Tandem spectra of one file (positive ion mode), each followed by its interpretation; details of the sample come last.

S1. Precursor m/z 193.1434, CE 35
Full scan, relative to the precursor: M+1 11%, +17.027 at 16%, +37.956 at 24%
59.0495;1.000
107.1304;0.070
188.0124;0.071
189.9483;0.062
The ion is C9H21O4+. RT = 1249 s.
Peak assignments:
  59.0495 C3H7O+

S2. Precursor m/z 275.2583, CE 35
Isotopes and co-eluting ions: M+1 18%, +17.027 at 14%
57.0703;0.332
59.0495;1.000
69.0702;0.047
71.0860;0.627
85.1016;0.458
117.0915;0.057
Ion C16H35O3+, likely [M+H]+ of C16H34O3; structure open. RT = 1258 s.
Peak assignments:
  57.0703 C4H9+
  59.0495 C3H7O+
  69.0702 C5H9+
  71.0860 C5H11+
  85.1016 C6H13+
  117.0915 C6H13O2+
Candidates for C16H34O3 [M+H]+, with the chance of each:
  0.11 1-(1-decoxypropan-2-yloxy)propan-2-ol, CCCCCCCCCCOCC(C)OCC(C)O
  0.08 CC(C)CCCC(C)CCOCC(C)OCC(C)O (in silico)
  0.81 not listed

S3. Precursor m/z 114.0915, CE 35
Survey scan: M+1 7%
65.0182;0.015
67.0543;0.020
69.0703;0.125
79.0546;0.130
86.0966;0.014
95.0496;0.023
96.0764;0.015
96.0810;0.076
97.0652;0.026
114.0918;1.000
The ion is C6H12NO+. RT = 1261 s.
Peak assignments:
  67.0543 C5H7+ loss of CH5NO
  69.0703 C5H9+ loss of CH3NO
  79.0546 C6H7+ loss of H2O + NH3
  86.0966 C5H12N+ loss of CO
  96.0810 C6H10N+ loss of H2O
  97.0652 C6H9O+ loss of NH3
  114.0918 precursor

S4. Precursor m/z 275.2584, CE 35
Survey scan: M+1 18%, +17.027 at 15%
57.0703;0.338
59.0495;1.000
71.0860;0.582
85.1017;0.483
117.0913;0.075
Ion C16H35O3+, likely [M+H]+ of C16H34O3; structure open. RT = 1242 s.
Peak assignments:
  57.0703 C4H9+
  59.0495 C3H7O+
  71.0860 C5H11+
  85.1017 C6H13+
  117.0913 C6H13O2+
Candidates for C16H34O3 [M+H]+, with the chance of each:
  0.11 1-(1-decoxypropan-2-yloxy)propan-2-ol, CCCCCCCCCCOCC(C)OCC(C)O
  0.08 CC(C)CCCC(C)CCOCC(C)OCC(C)O (in silico)
  0.81 not listed

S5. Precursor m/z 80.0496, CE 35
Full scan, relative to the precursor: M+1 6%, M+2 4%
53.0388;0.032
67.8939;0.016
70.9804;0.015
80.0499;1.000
The ion is C5H6N+. RT = 1238 s.
Peak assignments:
  53.0388 C4H5+ loss of HCN
  80.0499 precursor

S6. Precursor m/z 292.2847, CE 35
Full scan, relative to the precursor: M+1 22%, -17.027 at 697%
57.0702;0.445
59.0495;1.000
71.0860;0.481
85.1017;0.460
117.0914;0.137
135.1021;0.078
Ion C16H38NO3+, likely [M+NH4]+ of C16H34O3; structure open. RT = 1264 s.
Peak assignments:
  57.0702 C4H9+
  59.0495 C3H7O+
  71.0860 C5H11+
  85.1017 C6H13+
  117.0914 C6H13O2+
  135.1021 C6H15O3+

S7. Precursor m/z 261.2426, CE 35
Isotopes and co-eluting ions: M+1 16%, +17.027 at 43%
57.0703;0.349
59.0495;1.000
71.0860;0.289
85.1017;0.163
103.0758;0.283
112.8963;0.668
Ion C15H33O3+, likely [M+H]+ of C15H32O3; structure open. Class: Organooxygen compounds. RT = 1242 s.
Peak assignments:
  57.0703 C4H9+
  59.0495 C3H7O+
  71.0860 C5H11+
  85.1017 C6H13+
  103.0758 C5H11O2+
Candidates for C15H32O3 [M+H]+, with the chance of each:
  0.45 1-[2-(2-methoxyethoxy)ethoxy]decane, CCCCCCCCCCOCCOCCOC
  0.55 not listed

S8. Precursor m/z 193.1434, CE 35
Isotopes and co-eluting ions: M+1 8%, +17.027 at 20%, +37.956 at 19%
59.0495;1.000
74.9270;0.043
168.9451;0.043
The ion is C9H21O4+. RT = 1238 s.
Peak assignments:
  59.0495 C3H7O+

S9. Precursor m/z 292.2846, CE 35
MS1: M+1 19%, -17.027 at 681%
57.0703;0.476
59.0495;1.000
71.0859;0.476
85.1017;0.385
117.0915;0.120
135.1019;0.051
Ion C16H38NO3+, likely [M+NH4]+ of C16H34O3; structure open. RT = 1242 s.
Peak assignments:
  57.0703 C4H9+
  59.0495 C3H7O+
  71.0859 C5H11+
  85.1017 C6H13+
  117.0915 C6H13O2+
  135.1019 C6H15O3+

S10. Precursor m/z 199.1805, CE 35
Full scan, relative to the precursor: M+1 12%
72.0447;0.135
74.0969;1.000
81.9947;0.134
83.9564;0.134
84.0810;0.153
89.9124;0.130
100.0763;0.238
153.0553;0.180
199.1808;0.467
Ion C11H23N2O+, likely [M+H]+ of C11H22N2O; structure open. Class: Organic carbonic acids and derivatives. RT = 1247 s.
Peak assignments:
  72.0447 C3H6NO+
  74.0969 C4H12N+
  84.0810 C5H10N+
  100.0763 C5H10NO+ loss of C6H13N
  199.1808 precursor
Candidates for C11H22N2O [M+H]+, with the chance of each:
  0.20 3-cyclohexyl-1,1-diethylurea, CCN(CC)C(=O)NC1CCCCC1
  0.80 not listed

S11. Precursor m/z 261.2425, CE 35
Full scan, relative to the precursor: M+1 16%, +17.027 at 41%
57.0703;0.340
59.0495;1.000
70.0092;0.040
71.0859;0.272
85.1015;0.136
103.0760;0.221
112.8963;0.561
Ion C15H33O3+, likely [M+H]+ of C15H32O3; structure open. Class: Organooxygen compounds. RT = 1237 s.
Peak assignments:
  57.0703 C4H9+
  59.0495 C3H7O+
  71.0859 C5H11+
  85.1015 C6H13+
  103.0760 C5H11O2+
Candidates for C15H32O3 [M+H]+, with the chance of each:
  0.45 1-[2-(2-methoxyethoxy)ethoxy]decane, CCCCCCCCCCOCCOCCOC
  0.55 not listed

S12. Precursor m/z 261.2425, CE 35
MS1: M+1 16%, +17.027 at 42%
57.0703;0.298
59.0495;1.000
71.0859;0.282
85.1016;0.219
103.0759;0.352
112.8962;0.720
Ion C15H33O3+, likely [M+H]+ of C15H32O3; structure open. Class: Organooxygen compounds. RT = 1253 s.
Peak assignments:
  57.0703 C4H9+
  59.0495 C3H7O+
  71.0859 C5H11+
  85.1016 C6H13+
  103.0759 C5H11O2+
Candidates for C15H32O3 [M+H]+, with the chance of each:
  0.45 1-[2-(2-methoxyethoxy)ethoxy]decane, CCCCCCCCCCOCCOCCOC
  0.55 not listed

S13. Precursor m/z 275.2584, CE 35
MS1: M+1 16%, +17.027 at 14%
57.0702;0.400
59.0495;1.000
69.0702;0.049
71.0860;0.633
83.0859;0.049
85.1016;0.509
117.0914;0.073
Ion C16H35O3+, likely [M+H]+ of C16H34O3; structure open. RT = 1263 s.
Peak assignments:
  57.0702 C4H9+
  59.0495 C3H7O+
  69.0702 C5H9+
  71.0860 C5H11+
  83.0859 C6H11+
  85.1016 C6H13+
  117.0914 C6H13O2+
Candidates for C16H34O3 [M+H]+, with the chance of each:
  0.11 1-(1-decoxypropan-2-yloxy)propan-2-ol, CCCCCCCCCCOCC(C)OCC(C)O
  0.08 CC(C)CCCC(C)CCOCC(C)OCC(C)O (in silico)
  0.81 not listed

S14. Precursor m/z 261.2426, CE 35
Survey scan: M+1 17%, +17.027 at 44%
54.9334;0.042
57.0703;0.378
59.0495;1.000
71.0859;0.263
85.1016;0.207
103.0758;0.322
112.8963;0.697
Ion C15H33O3+, likely [M+H]+ of C15H32O3; structure open. Class: Organooxygen compounds. RT = 1263 s.
Peak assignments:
  57.0703 C4H9+
  59.0495 C3H7O+
  71.0859 C5H11+
  85.1016 C6H13+
  103.0758 C5H11O2+
Candidates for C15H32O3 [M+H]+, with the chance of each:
  0.45 1-[2-(2-methoxyethoxy)ethoxy]decane, CCCCCCCCCCOCCOCCOC
  0.55 not listed

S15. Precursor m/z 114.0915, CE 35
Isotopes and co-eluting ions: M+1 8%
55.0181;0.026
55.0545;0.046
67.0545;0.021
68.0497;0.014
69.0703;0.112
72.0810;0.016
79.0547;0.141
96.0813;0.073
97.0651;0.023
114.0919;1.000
The ion is C6H12NO+. RT = 1242 s.
Peak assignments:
  55.0181 C3H3O+ loss of C3H9N
  55.0545 C4H7+ loss of C2H5NO
  67.0545 C5H7+ loss of CH5NO
  68.0497 C4H6N+ loss of C2H6O
  69.0703 C5H9+ loss of CH3NO
  72.0810 C4H10N+ loss of C2H2O
  79.0547 C6H7+ loss of H2O + NH3
  96.0813 C6H10N+ loss of H2O
  97.0651 C6H9O+ loss of NH3
  114.0919 precursor

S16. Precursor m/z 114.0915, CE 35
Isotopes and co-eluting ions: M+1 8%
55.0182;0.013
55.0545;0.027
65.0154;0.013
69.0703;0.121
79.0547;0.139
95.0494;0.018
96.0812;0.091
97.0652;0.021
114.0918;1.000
The ion is C6H12NO+. RT = 1265 s.
Peak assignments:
  55.0182 C3H3O+ loss of C3H9N
  55.0545 C4H7+ loss of C2H5NO
  69.0703 C5H9+ loss of CH3NO
  79.0547 C6H7+ loss of H2O + NH3
  96.0812 C6H10N+ loss of H2O
  97.0652 C6H9O+ loss of NH3
  114.0918 precursor

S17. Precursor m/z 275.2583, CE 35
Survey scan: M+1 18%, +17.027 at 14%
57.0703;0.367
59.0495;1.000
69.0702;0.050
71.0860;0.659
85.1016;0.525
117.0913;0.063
Ion C16H35O3+, likely [M+H]+ of C16H34O3; structure open. RT = 1236 s.
Peak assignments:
  57.0703 C4H9+
  59.0495 C3H7O+
  69.0702 C5H9+
  71.0860 C5H11+
  85.1016 C6H13+
  117.0913 C6H13O2+
Candidates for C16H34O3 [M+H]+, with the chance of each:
  0.11 1-(1-decoxypropan-2-yloxy)propan-2-ol, CCCCCCCCCCOCC(C)OCC(C)O
  0.08 CC(C)CCCC(C)CCOCC(C)OCC(C)O (in silico)
  0.81 not listed

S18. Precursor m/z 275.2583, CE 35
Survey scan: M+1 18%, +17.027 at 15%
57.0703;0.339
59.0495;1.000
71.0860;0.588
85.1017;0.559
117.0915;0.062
Ion C16H35O3+, likely [M+H]+ of C16H34O3; structure open. RT = 1247 s.
Peak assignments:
  57.0703 C4H9+
  59.0495 C3H7O+
  71.0860 C5H11+
  85.1017 C6H13+
  117.0915 C6H13O2+
Candidates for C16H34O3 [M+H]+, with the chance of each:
  0.11 1-(1-decoxypropan-2-yloxy)propan-2-ol, CCCCCCCCCCOCC(C)OCC(C)O
  0.08 CC(C)CCCC(C)CCOCC(C)OCC(C)O (in silico)
  0.81 not listed

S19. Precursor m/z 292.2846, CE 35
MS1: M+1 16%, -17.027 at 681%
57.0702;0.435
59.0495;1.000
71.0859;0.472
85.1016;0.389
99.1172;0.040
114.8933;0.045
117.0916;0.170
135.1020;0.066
Ion C16H38NO3+, likely [M+NH4]+ of C16H34O3; structure open. RT = 1248 s.
Peak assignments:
  57.0702 C4H9+
  59.0495 C3H7O+
  71.0859 C5H11+
  85.1016 C6H13+
  99.1172 C7H15+
  117.0916 C6H13O2+
  135.1020 C6H15O3+

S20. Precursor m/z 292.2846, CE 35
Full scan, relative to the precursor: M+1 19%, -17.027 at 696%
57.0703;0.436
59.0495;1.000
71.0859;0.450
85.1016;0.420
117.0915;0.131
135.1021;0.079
Ion C16H38NO3+, likely [M+NH4]+ of C16H34O3; structure open. RT = 1237 s.
Peak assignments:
  57.0703 C4H9+
  59.0495 C3H7O+
  71.0859 C5H11+
  85.1016 C6H13+
  117.0915 C6H13O2+
  135.1021 C6H15O3+

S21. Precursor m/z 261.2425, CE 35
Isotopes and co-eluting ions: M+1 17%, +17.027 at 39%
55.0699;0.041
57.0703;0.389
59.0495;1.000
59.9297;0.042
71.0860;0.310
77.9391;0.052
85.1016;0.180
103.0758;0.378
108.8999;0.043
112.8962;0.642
Ion C15H33O3+, likely [M+H]+ of C15H32O3; structure open. Class: Organooxygen compounds. RT = 1247 s.
Peak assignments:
  57.0703 C4H9+
  59.0495 C3H7O+
  71.0860 C5H11+
  85.1016 C6H13+
  103.0758 C5H11O2+
Candidates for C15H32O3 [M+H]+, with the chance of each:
  0.45 1-[2-(2-methoxyethoxy)ethoxy]decane, CCCCCCCCCCOCCOCCOC
  0.55 not listed

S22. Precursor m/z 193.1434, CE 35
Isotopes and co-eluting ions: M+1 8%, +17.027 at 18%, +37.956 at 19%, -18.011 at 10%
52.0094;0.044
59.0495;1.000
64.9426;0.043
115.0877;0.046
The ion is C9H21O4+. RT = 1259 s.
Peak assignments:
  59.0495 C3H7O+

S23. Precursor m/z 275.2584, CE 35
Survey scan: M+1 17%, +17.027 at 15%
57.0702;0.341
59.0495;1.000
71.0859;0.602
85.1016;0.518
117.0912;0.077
Ion C16H35O3+, likely [M+H]+ of C16H34O3; structure open. RT = 1252 s.
Peak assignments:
  57.0702 C4H9+
  59.0495 C3H7O+
  71.0859 C5H11+
  85.1016 C6H13+
  117.0912 C6H13O2+
Candidates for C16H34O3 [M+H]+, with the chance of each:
  0.11 1-(1-decoxypropan-2-yloxy)propan-2-ol, CCCCCCCCCCOCC(C)OCC(C)O
  0.08 CC(C)CCCC(C)CCOCC(C)OCC(C)O (in silico)
  0.81 not listed

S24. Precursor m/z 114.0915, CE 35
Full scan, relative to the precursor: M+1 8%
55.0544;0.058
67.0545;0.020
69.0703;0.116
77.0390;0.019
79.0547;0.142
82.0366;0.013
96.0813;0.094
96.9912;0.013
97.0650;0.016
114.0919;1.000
The ion is C6H12NO+. RT = 1247 s.
Peak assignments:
  55.0544 C4H7+ loss of C2H5NO
  67.0545 C5H7+ loss of CH5NO
  69.0703 C5H9+ loss of CH3NO
  79.0547 C6H7+ loss of H2O + NH3
  96.0813 C6H10N+ loss of H2O
  97.0650 C6H9O+ loss of NH3
  114.0919 precursor

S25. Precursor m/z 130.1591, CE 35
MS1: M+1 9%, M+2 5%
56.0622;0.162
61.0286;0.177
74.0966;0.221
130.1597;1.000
The ion is C8H20N+. Class: Organonitrogen compounds. RT = 1236 s.
Peak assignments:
  74.0966 C4H12N+ loss of C4H8
  130.1597 precursor

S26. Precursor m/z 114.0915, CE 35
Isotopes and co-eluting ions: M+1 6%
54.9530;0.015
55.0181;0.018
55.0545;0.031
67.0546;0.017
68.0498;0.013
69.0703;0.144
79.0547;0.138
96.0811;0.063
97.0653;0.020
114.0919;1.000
The ion is C6H12NO+. RT = 1253 s.
Peak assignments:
  55.0181 C3H3O+ loss of C3H9N
  55.0545 C4H7+ loss of C2H5NO
  67.0546 C5H7+ loss of CH5NO
  68.0498 C4H6N+ loss of C2H6O
  69.0703 C5H9+ loss of CH3NO
  79.0547 C6H7+ loss of H2O + NH3
  96.0811 C6H10N+ loss of H2O
  97.0653 C6H9O+ loss of NH3
  114.0919 precursor

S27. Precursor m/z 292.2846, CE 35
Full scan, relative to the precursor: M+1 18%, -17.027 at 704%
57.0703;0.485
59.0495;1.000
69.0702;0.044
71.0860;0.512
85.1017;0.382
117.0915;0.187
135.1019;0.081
Ion C16H38NO3+, likely [M+NH4]+ of C16H34O3; structure open. RT = 1258 s.
Peak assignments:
  57.0703 C4H9+
  59.0495 C3H7O+
  69.0702 C5H9+
  71.0860 C5H11+
  85.1017 C6H13+
  117.0915 C6H13O2+
  135.1019 C6H15O3+

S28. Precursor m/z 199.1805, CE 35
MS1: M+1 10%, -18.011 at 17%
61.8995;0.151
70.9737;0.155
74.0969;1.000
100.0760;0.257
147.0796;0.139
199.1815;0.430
Ion C11H23N2O+, likely [M+H]+ of C11H22N2O; structure open. Class: Organic carbonic acids and derivatives. RT = 1238 s.
Peak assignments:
  74.0969 C4H12N+
  100.0760 C5H10NO+ loss of C6H13N
  199.1815 precursor
Candidates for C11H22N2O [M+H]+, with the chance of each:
  0.41 3-cyclohexyl-1,1-diethylurea, CCN(CC)C(=O)NC1CCCCC1
  0.59 not listed

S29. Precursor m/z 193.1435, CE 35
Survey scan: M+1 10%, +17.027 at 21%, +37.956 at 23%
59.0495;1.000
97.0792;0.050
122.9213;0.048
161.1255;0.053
The ion is C9H21O4+. RT = 1264 s.
Peak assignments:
  59.0495 C3H7O+

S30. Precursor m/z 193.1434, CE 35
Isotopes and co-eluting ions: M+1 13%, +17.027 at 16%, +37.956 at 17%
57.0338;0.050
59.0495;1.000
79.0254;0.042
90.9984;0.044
The ion is C9H21O4+. RT = 1233 s.
Peak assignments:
  57.0338 C3H5O+
  59.0495 C3H7O+
Candidates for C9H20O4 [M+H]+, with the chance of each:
  0.30 2-[2-(2-hydroxypropoxy)propoxy]propan-1-ol, CC(O)COC(C)COC(C)CO
  0.09 3-[3-(3-hydroxypropoxy)propoxy]propan-1-ol, OCCCOCCCOCCCO
  0.03 CC(CO)OCCCOCCCO (in silico)
  0.58 not listed

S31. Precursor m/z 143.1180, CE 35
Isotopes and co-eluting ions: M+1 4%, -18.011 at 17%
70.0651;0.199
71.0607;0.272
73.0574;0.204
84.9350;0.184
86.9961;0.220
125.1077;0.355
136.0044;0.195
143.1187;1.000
The ion is C7H15N2O+. RT = 1267 s.
Peak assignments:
  70.0651 C4H8N+ loss of C3H7NO
  71.0607 C3H7N2+ loss of C4H8O
  125.1077 C7H13N2+ loss of H2O
  143.1187 precursor
Candidates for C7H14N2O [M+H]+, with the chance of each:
  0.09 CCC(O)CN(C#N)CC (in silico)
  0.05 2-(2-ethyl-4,5-dihydroimidazol-1-yl)ethanol, CCC1=NCCN1CCO
  0.86 not listed

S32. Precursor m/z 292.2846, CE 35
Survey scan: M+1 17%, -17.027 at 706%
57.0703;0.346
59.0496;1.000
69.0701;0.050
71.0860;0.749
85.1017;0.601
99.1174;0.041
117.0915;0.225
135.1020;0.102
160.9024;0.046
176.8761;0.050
Ion C16H38NO3+, likely [M+NH4]+ of C16H34O3; structure open. RT = 1233 s.
Peak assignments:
  57.0703 C4H9+
  59.0496 C3H7O+
  69.0701 C5H9+
  71.0860 C5H11+
  85.1017 C6H13+
  99.1174 C7H15+
  117.0915 C6H13O2+
  135.1020 C6H15O3+

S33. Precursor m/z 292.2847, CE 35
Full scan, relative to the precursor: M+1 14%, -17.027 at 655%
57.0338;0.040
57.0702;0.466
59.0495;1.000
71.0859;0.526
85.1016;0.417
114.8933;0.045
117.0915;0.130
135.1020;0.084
Ion C16H38NO3+, likely [M+NH4]+ of C16H34O3; structure open. RT = 1253 s.
Peak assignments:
  57.0338 C3H5O+
  57.0702 C4H9+
  59.0495 C3H7O+
  71.0859 C5H11+
  85.1016 C6H13+
  117.0915 C6H13O2+
  135.1020 C6H15O3+

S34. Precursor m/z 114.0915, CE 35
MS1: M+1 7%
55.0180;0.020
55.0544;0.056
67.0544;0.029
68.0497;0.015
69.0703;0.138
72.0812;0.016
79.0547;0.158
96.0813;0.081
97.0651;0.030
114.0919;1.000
The ion is C6H12NO+. RT = 1231 s.
Peak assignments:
  55.0180 C3H3O+ loss of C3H9N
  55.0544 C4H7+ loss of C2H5NO
  67.0544 C5H7+ loss of CH5NO
  68.0497 C4H6N+ loss of C2H6O
  69.0703 C5H9+ loss of CH3NO
  72.0812 C4H10N+ loss of C2H2O
  79.0547 C6H7+ loss of H2O + NH3
  96.0813 C6H10N+ loss of H2O
  97.0651 C6H9O+ loss of NH3
  114.0919 precursor

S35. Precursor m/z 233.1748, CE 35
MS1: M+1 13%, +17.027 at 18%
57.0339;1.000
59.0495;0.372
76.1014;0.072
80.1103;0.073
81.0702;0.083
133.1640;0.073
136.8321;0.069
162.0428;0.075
The ion is C12H25O4+. RT = 1247 s.
Peak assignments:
  57.0339 C3H5O+
  59.0495 C3H7O+
  81.0702 C6H9+
Candidates, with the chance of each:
  0.05 C=CCOCC(C)OCC(C)OCC(C)O as [M+H]+
  0.05 Tetrapropylene glycol, CC(O)COC(C)COC(C)COC(C)CO as [M+H-H2O]+
  0.90 not listed

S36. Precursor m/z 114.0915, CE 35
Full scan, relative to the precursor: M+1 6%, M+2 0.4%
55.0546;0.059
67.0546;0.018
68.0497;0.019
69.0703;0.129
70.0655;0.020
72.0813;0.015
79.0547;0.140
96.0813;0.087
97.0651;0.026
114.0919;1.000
The ion is C6H12NO+. RT = 1237 s.
Peak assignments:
  55.0546 C4H7+ loss of C2H5NO
  67.0546 C5H7+ loss of CH5NO
  68.0497 C4H6N+ loss of C2H6O
  69.0703 C5H9+ loss of CH3NO
  70.0655 C4H8N+ loss of C2H4O
  72.0813 C4H10N+ loss of C2H2O
  79.0547 C6H7+ loss of H2O + NH3
  96.0813 C6H10N+ loss of H2O
  97.0651 C6H9O+ loss of NH3
  114.0919 precursor

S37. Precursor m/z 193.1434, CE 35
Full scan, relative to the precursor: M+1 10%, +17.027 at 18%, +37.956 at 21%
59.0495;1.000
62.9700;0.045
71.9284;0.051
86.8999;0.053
The ion is C9H21O4+. RT = 1253 s.
Peak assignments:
  59.0495 C3H7O+

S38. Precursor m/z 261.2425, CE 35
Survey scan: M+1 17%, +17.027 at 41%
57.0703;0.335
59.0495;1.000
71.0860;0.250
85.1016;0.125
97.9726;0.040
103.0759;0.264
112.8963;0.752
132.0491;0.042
Ion C15H33O3+, likely [M+H]+ of C15H32O3; structure open. Class: Organooxygen compounds. RT = 1258 s.
Peak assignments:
  57.0703 C4H9+
  59.0495 C3H7O+
  71.0860 C5H11+
  85.1016 C6H13+
  103.0759 C5H11O2+
Candidates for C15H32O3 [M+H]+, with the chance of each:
  0.45 1-[2-(2-methoxyethoxy)ethoxy]decane, CCCCCCCCCCOCCOCCOC
  0.55 not listed

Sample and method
Organism: Vibrio cholerae
Instrument: Thermo Fusion Orbitrap
Strain: N16961 background
Material: bacterial cells
Method: hilic pos
Run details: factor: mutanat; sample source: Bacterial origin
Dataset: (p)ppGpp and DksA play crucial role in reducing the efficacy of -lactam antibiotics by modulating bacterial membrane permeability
